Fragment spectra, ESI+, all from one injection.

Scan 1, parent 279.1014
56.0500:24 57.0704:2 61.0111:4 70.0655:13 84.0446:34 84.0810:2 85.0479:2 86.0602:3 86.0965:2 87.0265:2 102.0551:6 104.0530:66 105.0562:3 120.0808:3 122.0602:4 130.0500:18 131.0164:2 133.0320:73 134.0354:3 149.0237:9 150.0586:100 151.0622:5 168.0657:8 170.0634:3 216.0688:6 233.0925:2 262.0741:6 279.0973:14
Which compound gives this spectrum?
gamma-Glutamylmethionine, C10H18N2O5S, [M+H]+, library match (level 2). SMILES S(C)CCC(N=C(O)CCC(N)C(=O)O)C(=O)O. Observed at 0.5 min.
Annotated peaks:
  m/z 56.0500 C3H6N+
  m/z 61.0111 C2H5S+
  m/z 84.0446 C4H6NO+
  m/z 86.0602 C4H8NO+
  m/z 87.0265 C4H7S+
  m/z 102.0551 C4H8NO2+ (piece *CCC(N)C(=O)O)
  m/z 104.0530 C4H10NS+
  m/z 122.0602 C7H8NO+
  m/z 130.0500 C5H8NO3+
  m/z 131.0164 C5H7O2S+
  m/z 133.0320 C5H9O2S+ (piece *C(CCSC)C(=O)O)
  m/z 150.0586 C5H12NO2S+
  m/z 168.0657 C8H10NO3+
  m/z 170.0634 C8H12NOS+
  m/z 216.0688 C9H14NO3S+
  m/z 262.0741 C10H16NO5S+

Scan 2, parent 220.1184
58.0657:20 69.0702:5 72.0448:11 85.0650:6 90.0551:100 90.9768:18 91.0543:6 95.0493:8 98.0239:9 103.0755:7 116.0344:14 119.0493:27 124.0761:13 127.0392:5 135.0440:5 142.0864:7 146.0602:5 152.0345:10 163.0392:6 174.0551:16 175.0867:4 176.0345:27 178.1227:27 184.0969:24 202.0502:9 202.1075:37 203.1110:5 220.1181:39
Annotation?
[M+H]+ of C9H17NO5. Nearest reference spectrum pantothenic acid, CC(C)(CO)C(O)C(=O)NCCC(=O)O; the fit is partial, so an isomer is as likely. Observed at 0.6 min.
Annotated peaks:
  m/z 69.0702 C5H9+
  m/z 72.0448 C3H6NO+
  m/z 85.0650 C5H9O+
  m/z 90.0551 C3H8NO2+
  m/z 95.0493 C6H7O+
  m/z 98.0239 C4H4NO2+
  m/z 103.0755 C5H11O2+
  m/z 116.0344 C4H6NO3+
  m/z 124.0761 C7H10NO+
  m/z 142.0864 C7H12NO2+
  m/z 184.0969 C9H14NO3+
  m/z 202.1075 C9H16NO4+
  m/z 220.1181 C9H18NO5+ precursor

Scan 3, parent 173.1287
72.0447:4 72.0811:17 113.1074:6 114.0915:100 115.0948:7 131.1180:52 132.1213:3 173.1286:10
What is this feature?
N-(4-acetamidobutyl)acetamide, C8H16N2O2, [M+H]+, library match (level 2). SMILES CC(=O)NCCCCNC(C)=O. Observed at 0.5 min.
Annotated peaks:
  m/z 72.0447 C3H6NO+
  m/z 72.0811 C4H10N+
  m/z 113.1074 C6H13N2+
  m/z 114.0915 C6H12NO+ (piece *CCCCNC(C)=O)
  m/z 131.1180 C6H15N2O+
  m/z 173.1286 C8H17N2O2+ precursor

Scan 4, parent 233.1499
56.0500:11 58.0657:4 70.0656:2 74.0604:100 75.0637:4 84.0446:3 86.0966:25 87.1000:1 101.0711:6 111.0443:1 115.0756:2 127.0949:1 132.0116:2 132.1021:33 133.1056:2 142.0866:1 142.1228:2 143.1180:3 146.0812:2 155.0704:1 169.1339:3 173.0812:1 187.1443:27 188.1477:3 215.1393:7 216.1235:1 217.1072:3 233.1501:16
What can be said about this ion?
The ion is C10H21N2O4+. Likely class: Carboxylic acids and derivatives. (p = 1.00). Observed at 0.5 min.
Annotated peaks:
  m/z 56.0500 C3H6N+
  m/z 58.0657 C3H8N+
  m/z 74.0604 C3H8NO+
  m/z 86.0966 C5H12N+
  m/z 101.0711 C4H9N2O+
  m/z 132.1021 C6H14NO2+
  m/z 187.1443 C9H19N2O2+
  m/z 215.1393 C10H19N2O3+
  m/z 233.1501 C10H21N2O4+ precursor

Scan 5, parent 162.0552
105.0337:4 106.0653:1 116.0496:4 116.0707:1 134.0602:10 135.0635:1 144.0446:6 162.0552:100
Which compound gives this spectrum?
The ion is C9H8NO2+. (p = 1.00). Observed at 0.5 min.
Annotated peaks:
  m/z 105.0337 C7H5O+
  m/z 106.0653 C7H8N+
  m/z 116.0496 C8H6N+
  m/z 134.0602 C8H8NO+
  m/z 144.0446 C9H6NO+
  m/z 162.0552 C9H8NO2+ precursor

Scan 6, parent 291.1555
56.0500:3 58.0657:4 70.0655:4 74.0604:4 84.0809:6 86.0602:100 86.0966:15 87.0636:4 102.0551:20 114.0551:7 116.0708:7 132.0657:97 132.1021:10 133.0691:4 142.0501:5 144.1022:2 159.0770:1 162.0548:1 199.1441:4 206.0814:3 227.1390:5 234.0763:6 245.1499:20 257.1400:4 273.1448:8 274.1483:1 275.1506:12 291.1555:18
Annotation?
Ion C12H23N2O6+, likely [M+H]+ of C12H22N2O6; structure open. (p = 0.99). Observed at 0.7 min.
Annotated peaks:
  m/z 70.0655 C4H8N+
  m/z 84.0809 C5H10N+
  m/z 86.0602 C4H8NO+
  m/z 86.0966 C5H12N+
  m/z 102.0551 C4H8NO2+
  m/z 114.0551 C5H8NO2+
  m/z 116.0708 C5H10NO2+
  m/z 132.0657 C5H10NO3+
  m/z 132.1021 C6H14NO2+
  m/z 142.0501 C6H8NO3+
  m/z 227.1390 C11H19N2O3+
  m/z 245.1499 C11H21N2O4+
  m/z 273.1448 C12H21N2O5+
  m/z 291.1555 C12H23N2O6+ precursor
Ranked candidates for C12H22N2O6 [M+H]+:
  CCC(C)C(NC(=O)CNC(C(=O)O)C(C)O)C(=O)O (in silico) 0.07
  CC(C)CC(NC(=O)CNC(C(=O)O)C(C)O)C(=O)O (in silico) 0.06
  not listed 0.87

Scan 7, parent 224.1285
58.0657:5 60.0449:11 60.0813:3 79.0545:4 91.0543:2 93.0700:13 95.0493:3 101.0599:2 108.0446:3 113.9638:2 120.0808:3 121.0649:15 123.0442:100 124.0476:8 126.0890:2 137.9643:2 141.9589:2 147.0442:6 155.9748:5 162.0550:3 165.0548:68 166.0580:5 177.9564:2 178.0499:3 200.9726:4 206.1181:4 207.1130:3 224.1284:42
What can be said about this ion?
The ion is C12H18NO3+. (p = 0.98). Observed at 0.6 min.
Annotated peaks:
  m/z 58.0657 C3H8N+
  m/z 60.0449 C2H6NO+
  m/z 93.0700 C7H9+
  m/z 121.0649 C8H9O+
  m/z 123.0442 C7H7O2+
  m/z 147.0442 C9H7O2+
  m/z 165.0548 C9H9O3+
  m/z 224.1284 C12H18NO3+ precursor

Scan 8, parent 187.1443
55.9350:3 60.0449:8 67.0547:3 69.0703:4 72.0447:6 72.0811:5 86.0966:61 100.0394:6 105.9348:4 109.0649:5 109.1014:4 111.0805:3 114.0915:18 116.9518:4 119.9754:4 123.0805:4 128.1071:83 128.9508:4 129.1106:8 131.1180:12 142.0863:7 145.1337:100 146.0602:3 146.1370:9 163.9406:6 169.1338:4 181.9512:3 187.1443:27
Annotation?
N-(5-acetamidopentyl)acetamide, C9H18N2O2, [M+H]+, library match (level 2). SMILES CC(=O)NCCCCCNC(C)=O Stereochemistry is not determined. Observed at 0.7 min.
Annotated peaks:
  m/z 60.0449 C2H6NO+
  m/z 69.0703 C5H9+
  m/z 72.0447 C3H6NO+
  m/z 86.0966 C5H12N+
  m/z 114.0915 C6H12NO+ (piece *CCCCNC(C)=O)
  m/z 128.1071 C7H14NO+ (piece *CCCCCNC(C)=O)
  m/z 131.1180 C6H15N2O+
  m/z 145.1337 C7H17N2O+
  m/z 169.1338 C9H17N2O+
  m/z 187.1443 C9H19N2O2+ precursor

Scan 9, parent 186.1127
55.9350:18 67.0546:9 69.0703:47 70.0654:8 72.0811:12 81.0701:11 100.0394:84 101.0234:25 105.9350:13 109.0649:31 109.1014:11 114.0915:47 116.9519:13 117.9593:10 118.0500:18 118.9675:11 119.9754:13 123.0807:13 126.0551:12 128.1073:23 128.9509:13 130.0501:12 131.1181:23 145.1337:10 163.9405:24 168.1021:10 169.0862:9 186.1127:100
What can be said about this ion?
The ion is C9H16NO3+. (p = 1.00). Observed at 0.6 min.
Annotated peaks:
  m/z 67.0546 C5H7+
  m/z 69.0703 C5H9+
  m/z 70.0654 C4H8N+
  m/z 72.0811 C4H10N+
  m/z 81.0701 C6H9+
  m/z 100.0394 C4H6NO2+
  m/z 101.0234 C4H5O3+
  m/z 109.0649 C7H9O+
  m/z 109.1014 C8H13+
  m/z 114.0915 C6H12NO+
  m/z 118.0500 C4H8NO3+
  m/z 123.0807 C8H11O+
  m/z 126.0551 C6H8NO2+
  m/z 128.1073 C7H14NO+
  m/z 130.0501 C5H8NO3+
  m/z 168.1021 C9H14NO2+
  m/z 169.0862 C9H13O3+
  m/z 186.1127 C9H16NO3+ precursor

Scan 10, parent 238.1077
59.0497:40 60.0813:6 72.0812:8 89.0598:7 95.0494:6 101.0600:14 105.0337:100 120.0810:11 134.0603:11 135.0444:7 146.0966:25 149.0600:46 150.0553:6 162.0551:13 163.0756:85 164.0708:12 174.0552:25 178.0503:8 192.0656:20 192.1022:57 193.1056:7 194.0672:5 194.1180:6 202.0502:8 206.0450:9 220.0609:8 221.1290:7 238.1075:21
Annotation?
Ion C12H16NO4+, likely [M+H]+ of C12H15NO4; structure open. (p = 0.94). Observed at 0.6 min.
Annotated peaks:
  m/z 59.0497 C3H7O+
  m/z 60.0813 C3H10N+
  m/z 72.0812 C4H10N+
  m/z 89.0598 C4H9O2+
  m/z 95.0494 C6H7O+
  m/z 101.0600 C5H9O2+
  m/z 105.0337 C7H5O+
  m/z 120.0810 C8H10N+
  m/z 134.0603 C8H8NO+
  m/z 135.0444 C8H7O2+
  m/z 146.0966 C10H12N+
  m/z 149.0600 C9H9O2+
  m/z 150.0553 C8H8NO2+
  m/z 162.0551 C9H8NO2+
  m/z 163.0756 C10H11O2+
  m/z 164.0708 C9H10NO2+
  m/z 174.0552 C10H8NO2+
  m/z 178.0503 C9H8NO3+
  m/z 192.0656 C10H10NO3+
  m/z 192.1022 C11H14NO2+
  m/z 194.1180 C11H16NO2+
  m/z 238.1075 C12H16NO4+ precursor

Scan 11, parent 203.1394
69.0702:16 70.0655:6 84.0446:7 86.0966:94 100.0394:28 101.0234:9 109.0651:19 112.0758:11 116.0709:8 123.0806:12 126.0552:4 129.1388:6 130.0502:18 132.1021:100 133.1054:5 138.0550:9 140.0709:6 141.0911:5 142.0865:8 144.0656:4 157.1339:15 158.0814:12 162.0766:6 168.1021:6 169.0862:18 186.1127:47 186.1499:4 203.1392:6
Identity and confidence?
The ion is C9H19N2O3+. (p = 0.99). Observed at 0.6 min.
Annotated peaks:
  m/z 69.0702 C5H9+
  m/z 70.0655 C4H8N+
  m/z 84.0446 C4H6NO+
  m/z 86.0966 C5H12N+
  m/z 100.0394 C4H6NO2+
  m/z 101.0234 C4H5O3+
  m/z 109.0651 C7H9O+
  m/z 112.0758 C6H10NO+
  m/z 116.0709 C5H10NO2+
  m/z 123.0806 C8H11O+
  m/z 126.0552 C6H8NO2+
  m/z 129.1388 C7H17N2+
  m/z 130.0502 C5H8NO3+
  m/z 132.1021 C6H14NO2+
  m/z 140.0709 C7H10NO2+
  m/z 141.0911 C8H13O2+
  m/z 142.0865 C7H12NO2+
  m/z 144.0656 C6H10NO3+
  m/z 157.1339 C8H17N2O+
  m/z 158.0814 C7H12NO3+
  m/z 168.1021 C9H14NO2+
  m/z 186.1127 C9H16NO3+
  m/z 203.1392 C9H19N2O3+ precursor

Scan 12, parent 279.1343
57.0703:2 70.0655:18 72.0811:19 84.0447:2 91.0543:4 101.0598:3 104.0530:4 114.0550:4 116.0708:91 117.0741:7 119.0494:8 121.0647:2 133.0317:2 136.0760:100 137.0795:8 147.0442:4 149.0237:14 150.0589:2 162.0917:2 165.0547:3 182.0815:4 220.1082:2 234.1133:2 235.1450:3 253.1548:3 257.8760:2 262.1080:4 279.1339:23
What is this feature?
[M+H]+ of tyrosyl-proline (C14H18N2O4); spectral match. NC(Cc1ccc(O)cc1)C(=O)N1CCCC1C(=O)O. Observed at 0.6 min.
Annotated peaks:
  m/z 70.0655 C4H8N+ pyrrolinium (proline/pyrrolidine immonium)
  m/z 72.0811 C4H10N+
  m/z 84.0447 C4H6NO+
  m/z 91.0543 C7H7+ benzyl/tropylium
  m/z 114.0550 C5H8NO2+ (piece *N1CCCC1C(=O)O)
  m/z 116.0708 C5H10NO2+ (piece *N1CCCC1C(=O)O)
  m/z 119.0494 C8H7O+
  m/z 121.0647 C8H9O+
  m/z 136.0760 C8H10NO+ tyrosine immonium
  m/z 147.0442 C9H7O2+
  m/z 149.0237 C8H5O3+
  m/z 234.1133 C13H16NO3+
  m/z 262.1080 C14H16NO4+
  m/z 279.1339 C14H19N2O4+ precursor

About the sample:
Species: Mus musculus
Acquired on: Q Exactive
Method: C18 positive mode DDA Q Exactive
Material: feces
Data set: Maternal Infant Mouse Antibiotics
Keywords: antibiotics, milk
